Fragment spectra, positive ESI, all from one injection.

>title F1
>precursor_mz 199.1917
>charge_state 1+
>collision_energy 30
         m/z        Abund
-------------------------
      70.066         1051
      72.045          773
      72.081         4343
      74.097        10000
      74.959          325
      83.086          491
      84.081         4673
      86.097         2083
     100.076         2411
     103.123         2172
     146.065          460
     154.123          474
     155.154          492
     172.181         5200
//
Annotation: Composition C10H23N4+; not identified further. Likely class: Organonitrogen compounds.
Fragment ions: 172.181: C9H22N3+ (loss of HCN) | 155.154: C9H19N2+ (loss of CH4N2) | 103.123: C5H15N2+ (loss of C5H8N2) | 86.097: C5H12N+ (loss of C5H11N3) | 84.081: C5H10N+ (loss of C5H13N3) | 83.086: C6H11+ (loss of C4H12N4) | 74.097: C4H12N+ (loss of C6H11N3) | 72.081: C4H10N+ (loss of C6H13N3) | 70.066: C4H8N+ (loss of C6H15N3)

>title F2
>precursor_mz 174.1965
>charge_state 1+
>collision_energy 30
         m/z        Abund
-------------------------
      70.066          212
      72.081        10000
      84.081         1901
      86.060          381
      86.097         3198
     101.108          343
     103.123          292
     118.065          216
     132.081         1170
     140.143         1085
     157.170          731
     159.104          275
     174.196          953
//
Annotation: Likely formula C9H23N3 ([M+H]+, ion C9H24N3+).
Chance of each structure for C9H23N3 [M+H]+: 1-N-(4-aminobutyl)pentane-1,4-diamine, CC(N)CCCNCCCCN: 0.15 | N'-(4-aminobutyl)pentane-1,5-diamine, NCCCCCNCCCCN: 0.15 | other: 0.70
Fragment ions: 174.196: precursor | 157.170: C9H21N2+ (loss of NH3) | 86.097: C5H12N+ (loss of C4H12N2) | 84.081: C5H10N+ (loss of C4H14N2) | 72.081: C4H10N+ (loss of C5H14N2)

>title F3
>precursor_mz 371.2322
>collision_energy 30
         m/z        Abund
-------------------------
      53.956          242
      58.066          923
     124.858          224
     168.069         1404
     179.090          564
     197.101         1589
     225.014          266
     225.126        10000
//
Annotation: Not annotated.

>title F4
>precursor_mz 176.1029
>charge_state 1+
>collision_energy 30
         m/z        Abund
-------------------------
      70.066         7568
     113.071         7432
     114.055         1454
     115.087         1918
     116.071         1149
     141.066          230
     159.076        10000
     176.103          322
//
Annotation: [M+H]+ of Citrulline (C6H13N3O3); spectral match. NC(=O)NCCCC(N)C(=O)O. (Organic acids and derivatives > Carboxylic acids and derivatives).
Fragment ions: 176.103: precursor | 159.076: C6H11N2O3+ (loss of NH3) | 141.066: C6H9N2O2+ (loss of H2O + NH3) | 116.071: C5H10NO2+ (*CCCC(N)C(=O)O) | 115.087: C5H11N2O+ (loss of CH3NO2) | 114.055: C5H8NO2+ (loss of CH6N2O) | 113.071: C5H9N2O+ (loss of CH5NO2) | 70.066: C4H8N+ (loss of C2H6N2O3)

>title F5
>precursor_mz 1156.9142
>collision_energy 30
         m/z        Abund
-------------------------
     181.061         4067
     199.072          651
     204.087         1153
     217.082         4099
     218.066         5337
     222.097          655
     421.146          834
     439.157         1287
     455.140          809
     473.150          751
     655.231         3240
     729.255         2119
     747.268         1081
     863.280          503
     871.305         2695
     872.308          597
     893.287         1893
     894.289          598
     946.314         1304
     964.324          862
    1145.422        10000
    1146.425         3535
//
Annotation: Unassigned.

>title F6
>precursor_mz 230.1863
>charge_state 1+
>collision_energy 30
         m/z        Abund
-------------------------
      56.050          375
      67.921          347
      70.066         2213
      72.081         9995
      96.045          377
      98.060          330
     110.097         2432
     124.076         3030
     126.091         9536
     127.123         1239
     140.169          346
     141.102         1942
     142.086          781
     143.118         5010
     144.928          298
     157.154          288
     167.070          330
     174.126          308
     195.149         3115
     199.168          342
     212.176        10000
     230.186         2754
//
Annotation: Composition C11H24N3O2+; not identified further.
Fragment ions: 230.186: precursor | 212.176: C11H22N3O+ (loss of H2O) | 195.149: C11H19N2O+ (loss of H2O + NH3) | 143.118: C7H15N2O+ (loss of C4H9NO) | 142.086: C7H12NO2+ (loss of C4H12N2) | 141.102: C7H13N2O+ (loss of C4H11NO) | 127.123: C7H15N2+ (loss of C4H9NO2) | 126.091: C7H12NO+ (loss of C4H12N2O) | 124.076: C7H10NO+ (loss of C4H14N2O) | 110.097: C7H12N+ (loss of C4H12N2O2) | 72.081: C4H10N+ (loss of C7H14N2O2) | 70.066: C4H8N+ (loss of C7H16N2O2)

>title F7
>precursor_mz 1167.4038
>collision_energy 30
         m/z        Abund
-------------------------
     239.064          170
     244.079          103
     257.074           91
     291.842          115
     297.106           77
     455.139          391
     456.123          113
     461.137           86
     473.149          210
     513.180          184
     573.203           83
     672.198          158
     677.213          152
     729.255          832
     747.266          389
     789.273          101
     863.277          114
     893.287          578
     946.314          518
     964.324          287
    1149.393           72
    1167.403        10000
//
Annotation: Not annotated.

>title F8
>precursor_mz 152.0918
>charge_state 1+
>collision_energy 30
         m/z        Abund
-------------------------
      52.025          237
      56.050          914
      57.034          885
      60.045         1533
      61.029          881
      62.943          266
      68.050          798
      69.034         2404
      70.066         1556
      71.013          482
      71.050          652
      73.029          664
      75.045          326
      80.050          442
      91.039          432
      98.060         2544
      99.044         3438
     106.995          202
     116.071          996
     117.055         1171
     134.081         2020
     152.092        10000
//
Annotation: Likely formula C5H13NO4 ([M+H]+, ion C5H14NO4+). Likely class: Organooxygen compounds.
Chance of each structure for C5H13NO4 [M+H]+: 4-aminopentane-1,2,3,5-tetrol, NC(CO)C(O)C(O)CO: 0.33 | 1-amino-1-deoxy-d-arabinitol, NCC(O)C(O)C(O)CO: 0.23 | other: 0.44
Fragment ions: 152.092: precursor | 134.081: C5H12NO3+ (loss of H2O) | 117.055: C5H9O3+ (loss of H2O + NH3) | 116.071: C5H10NO2+ (loss of 2 H2O) | 99.044: C5H7O2+ (loss of 2 H2O + NH3) | 98.060: C5H8NO+ (loss of 3 H2O) | 91.039: C3H7O3+ (loss of C2H7NO) | 80.050: C5H6N+ (loss of H8O4) | 75.045: C3H7O2+ (loss of C2H7NO2) | 73.029: C3H5O2+ (loss of C2H9NO2) | 71.050: C4H7O+ (loss of CH7NO3) | 71.013: C3H3O2+ (loss of C2H11NO2) | 70.066: C4H8N+ (loss of CH6O4) | 69.034: C4H5O+ (loss of CH9NO3) | 68.050: C4H6N+ (loss of CH8O4) | 61.029: C2H5O2+ (loss of C3H9NO2) | 60.045: C2H6NO+ (loss of C3H8O3) | 57.034: C3H5O+ (loss of C2H9NO3) | 56.050: C3H6N+ (loss of C2H8O4)

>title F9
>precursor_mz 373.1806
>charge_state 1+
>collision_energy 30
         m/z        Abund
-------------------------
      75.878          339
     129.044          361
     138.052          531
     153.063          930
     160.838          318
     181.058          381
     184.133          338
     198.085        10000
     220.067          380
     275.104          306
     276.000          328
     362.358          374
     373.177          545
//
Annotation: Composition C12H26N6NaO6+; not identified further. Likely class: Carboxylic acids and derivatives.
Fragment ions: 138.052: C5H9NNaO2+

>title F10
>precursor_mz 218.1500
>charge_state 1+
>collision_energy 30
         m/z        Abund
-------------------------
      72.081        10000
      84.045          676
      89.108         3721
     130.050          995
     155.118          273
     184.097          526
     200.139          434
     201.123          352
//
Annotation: Composition C9H20N3O3+; not identified further. Likely class: Carboxylic acids and derivatives.
Fragment ions: 200.139: C9H18N3O2+ (loss of H2O) | 130.050: C5H8NO3+ (loss of C4H12N2) | 89.108: C4H13N2+ (loss of C5H7NO3) | 84.045: C4H6NO+ (loss of C5H14N2O2) | 72.081: C4H10N+ (loss of C5H10N2O3)

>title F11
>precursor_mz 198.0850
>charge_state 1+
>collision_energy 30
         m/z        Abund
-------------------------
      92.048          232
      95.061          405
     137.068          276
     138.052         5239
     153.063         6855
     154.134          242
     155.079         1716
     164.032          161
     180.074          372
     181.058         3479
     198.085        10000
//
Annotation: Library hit: Citrulline; C6H13N3O3; [M+Na]+; NC(=O)NCCCC(N)C(=O)O. A positional isomer or stereoisomer could give the same spectrum. (Organic acids and derivatives / Carboxylic acids and derivatives) Co-elutes with F9, which gives this ion as a fragment: possibly formed in the source.
Fragment ions: 198.085: precursor | 181.058: C6H10N2NaO3+ (loss of NH3) | 180.074: C6H11N3NaO2+ (loss of H2O) | 155.079: C5H12N2NaO2+ (loss of HNCO) | 153.063: C5H10N2NaO2+ (loss of CH3NO) | 138.052: C5H9NNaO2+ (loss of CH4N2O) | 137.068: C5H10N2NaO+ (loss of CH3NO2) | 92.048: C4H7NNa+ (loss of C2H6N2O3)

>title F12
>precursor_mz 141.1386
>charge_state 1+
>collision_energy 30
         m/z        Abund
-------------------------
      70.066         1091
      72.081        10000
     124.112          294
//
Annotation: Likely formula C8H16N2 ([M+H]+, ion C8H17N2+).
Chance of each structure for C8H16N2 [M+H]+: C#CCCNCCCCN (in silico): 0.13 | other: 0.87
Fragment ions: 72.081: C4H10N+ (loss of C4H7N) | 70.066: C4H8N+ (loss of C4H9N)

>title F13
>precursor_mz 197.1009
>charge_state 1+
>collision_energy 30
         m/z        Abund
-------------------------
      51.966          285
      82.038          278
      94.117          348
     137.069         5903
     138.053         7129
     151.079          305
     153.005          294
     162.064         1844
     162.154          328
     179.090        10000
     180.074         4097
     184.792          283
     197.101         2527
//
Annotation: Arginine, C6H14N4O2, [M+Na]+, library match (level 2). SMILES N=C(N)NCCCC(N)C(=O)O.
Fragment ions: 197.101: precursor | 180.074: C6H11N3NaO2+ (loss of NH3) | 179.090: C6H12N4NaO+ (loss of H2O) | 138.053: C5H9NNaO2+ (loss of CH5N3) | 137.069: C5H10N2NaO+ (loss of CH4N2O)

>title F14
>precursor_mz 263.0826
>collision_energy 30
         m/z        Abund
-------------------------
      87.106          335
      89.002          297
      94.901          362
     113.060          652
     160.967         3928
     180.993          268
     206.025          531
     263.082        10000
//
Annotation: Unknown.

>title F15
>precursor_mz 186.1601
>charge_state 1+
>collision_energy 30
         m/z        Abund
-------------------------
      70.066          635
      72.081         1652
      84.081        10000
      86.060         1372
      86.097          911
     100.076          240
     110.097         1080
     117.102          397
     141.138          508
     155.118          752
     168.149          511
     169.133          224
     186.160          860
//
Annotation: Composition C9H20N3O+; not identified further.
Fragment ions: 186.160: precursor | 168.149: C9H18N3+ (loss of H2O) | 155.118: C8H15N2O+ (loss of CH5N) | 141.138: C8H17N2+ (loss of CH3NO) | 110.097: C7H12N+ (loss of C2H8N2O) | 86.097: C5H12N+ (loss of C4H8N2O) | 86.060: C4H8NO+ (loss of C5H12N2) | 84.081: C5H10N+ (loss of C4H10N2O) | 72.081: C4H10N+ (loss of C5H10N2O) | 70.066: C4H8N+ (loss of C5H12N2O)

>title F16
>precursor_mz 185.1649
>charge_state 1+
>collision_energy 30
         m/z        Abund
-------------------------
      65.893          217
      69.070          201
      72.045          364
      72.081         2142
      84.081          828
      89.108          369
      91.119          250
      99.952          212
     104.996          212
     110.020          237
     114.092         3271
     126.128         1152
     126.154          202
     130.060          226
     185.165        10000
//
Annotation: Composition C10H21N2O+; not identified further.
Fragment ions: 185.165: precursor | 126.128: C8H16N+ (loss of C2H5NO) | 114.092: C6H12NO+ (loss of C4H9N) | 89.108: C4H13N2+ (loss of C6H8O) | 84.081: C5H10N+ (loss of C5H11NO) | 72.081: C4H10N+ (loss of C6H11NO) | 72.045: C3H6NO+ (loss of C7H15N) | 69.070: C5H9+ (loss of C5H12N2O)

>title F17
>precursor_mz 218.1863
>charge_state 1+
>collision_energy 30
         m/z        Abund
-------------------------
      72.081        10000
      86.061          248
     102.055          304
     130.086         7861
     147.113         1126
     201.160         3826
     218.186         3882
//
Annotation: Likely formula C10H23N3O2 ([M+H]+, ion C10H24N3O2+).
Chance of each structure for C10H23N3O2 [M+H]+: 3-hydroxypropionyl spermidine, NCCCNCCCCNC(=O)CCO: 0.07 | N-[4-(3-aminopropylamino)butyl]-2-hydroxypropanamide, CC(O)C(=O)NCCCCNCCCN (in silico): 0.03 | other: 0.90
Fragment ions: 218.186: precursor | 201.160: C10H21N2O2+ (loss of NH3) | 147.113: C6H15N2O2+ (loss of C4H9N) | 130.086: C6H12NO2+ (loss of C4H12N2) | 72.081: C4H10N+ (loss of C6H14N2O2)

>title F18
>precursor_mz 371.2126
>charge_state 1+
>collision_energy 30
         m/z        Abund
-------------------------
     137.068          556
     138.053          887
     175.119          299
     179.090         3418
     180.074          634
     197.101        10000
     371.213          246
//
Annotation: Composition C12H28N8NaO4+; not identified further. Likely class: Carboxylic acids and derivatives.
Fragment ions: 371.213: precursor | 197.101: C6H14N4NaO2+ (loss of C6H14N4O2) | 179.090: C6H12N4NaO+ (loss of C6H16N4O3) | 137.068: C5H10N2NaO+

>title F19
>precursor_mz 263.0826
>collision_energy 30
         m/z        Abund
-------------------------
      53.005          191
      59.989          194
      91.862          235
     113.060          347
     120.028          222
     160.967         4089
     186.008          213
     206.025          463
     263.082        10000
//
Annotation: No confident match or formula.

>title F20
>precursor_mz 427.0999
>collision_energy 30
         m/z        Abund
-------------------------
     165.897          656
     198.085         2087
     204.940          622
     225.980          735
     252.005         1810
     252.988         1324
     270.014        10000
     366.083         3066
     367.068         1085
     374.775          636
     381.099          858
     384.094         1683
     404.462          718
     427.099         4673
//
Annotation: Not annotated.

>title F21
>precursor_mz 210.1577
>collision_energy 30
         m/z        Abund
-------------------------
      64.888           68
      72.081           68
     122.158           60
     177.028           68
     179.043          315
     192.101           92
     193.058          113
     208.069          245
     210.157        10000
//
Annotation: No confident match or formula.

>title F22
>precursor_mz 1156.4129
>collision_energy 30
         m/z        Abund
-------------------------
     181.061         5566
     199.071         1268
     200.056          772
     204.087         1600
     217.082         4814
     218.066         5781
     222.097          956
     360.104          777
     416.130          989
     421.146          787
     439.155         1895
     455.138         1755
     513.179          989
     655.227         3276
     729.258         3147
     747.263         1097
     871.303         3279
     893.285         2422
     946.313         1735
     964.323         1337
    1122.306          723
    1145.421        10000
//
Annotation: Not annotated.

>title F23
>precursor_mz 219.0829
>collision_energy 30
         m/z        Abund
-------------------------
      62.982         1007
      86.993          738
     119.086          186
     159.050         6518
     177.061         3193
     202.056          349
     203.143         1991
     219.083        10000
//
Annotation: Unassigned.

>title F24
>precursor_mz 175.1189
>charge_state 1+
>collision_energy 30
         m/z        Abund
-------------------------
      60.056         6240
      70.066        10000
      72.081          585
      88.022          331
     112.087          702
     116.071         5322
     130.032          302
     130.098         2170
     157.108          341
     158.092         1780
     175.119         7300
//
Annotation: Arginine, C6H14N4O2, [M+H]+, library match (level 2). SMILES N=C(N)NCCCC(N)C(=O)O. Belongs to Organic acids and derivatives > Carboxylic acids and derivatives.
Fragment ions: 175.119: precursor | 158.092: C6H12N3O2+ (loss of NH3) | 157.108: C6H13N4O+ (loss of H2O) | 130.098: C5H12N3O+ (loss of CH3NO) | 116.071: C5H10NO2+ (*CCCC(N)C(=O)O) | 112.087: C5H10N3+ (loss of CH5NO2) | 72.081: C4H10N+ (loss of C2H5N3O2) | 70.066: C4H8N+ (loss of C2H7N3O2)

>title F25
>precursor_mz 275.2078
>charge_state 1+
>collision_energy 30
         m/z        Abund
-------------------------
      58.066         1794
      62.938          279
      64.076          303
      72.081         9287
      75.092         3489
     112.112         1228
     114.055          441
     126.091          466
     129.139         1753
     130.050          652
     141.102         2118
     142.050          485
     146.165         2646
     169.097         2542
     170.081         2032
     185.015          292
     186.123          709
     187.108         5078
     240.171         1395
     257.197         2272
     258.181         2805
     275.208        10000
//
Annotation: Likely formula C12H26N4O3 ([M+H]+, ion C12H27N4O3+).
Chance of each structure for C12H26N4O3 [M+H]+: NCCCCNCCCNC(=O)CCC(N)C(=O)O (in silico): 0.17 | NCCCNCCCCNC(=O)CCC(N)C(=O)O: 0.08 | other: 0.75
Fragment ions: 275.208: precursor | 258.181: C12H24N3O3+ (loss of NH3) | 257.197: C12H25N4O2+ (loss of H2O) | 240.171: C12H22N3O2+ (loss of H2O + NH3) | 187.108: C8H15N2O3+ (loss of C4H12N2) | 186.123: C8H16N3O2+ (loss of C4H11NO) | 146.165: C7H20N3+ (loss of C5H7NO3) | 142.050: C6H8NO3+ (loss of C6H19N3) | 141.102: C7H13N2O+ (loss of C5H14N2O2) | 130.050: C5H8NO3+ (loss of C7H19N3) | 129.139: C7H17N2+ (loss of C5H10N2O3) | 126.091: C7H12NO+ (loss of C5H15N3O2) | 114.055: C5H8NO2+ (loss of C7H19N3O) | 112.112: C7H14N+ (loss of C5H13N3O3) | 75.092: C3H11N2+ | 72.081: C4H10N+ | 58.066: C3H8N+
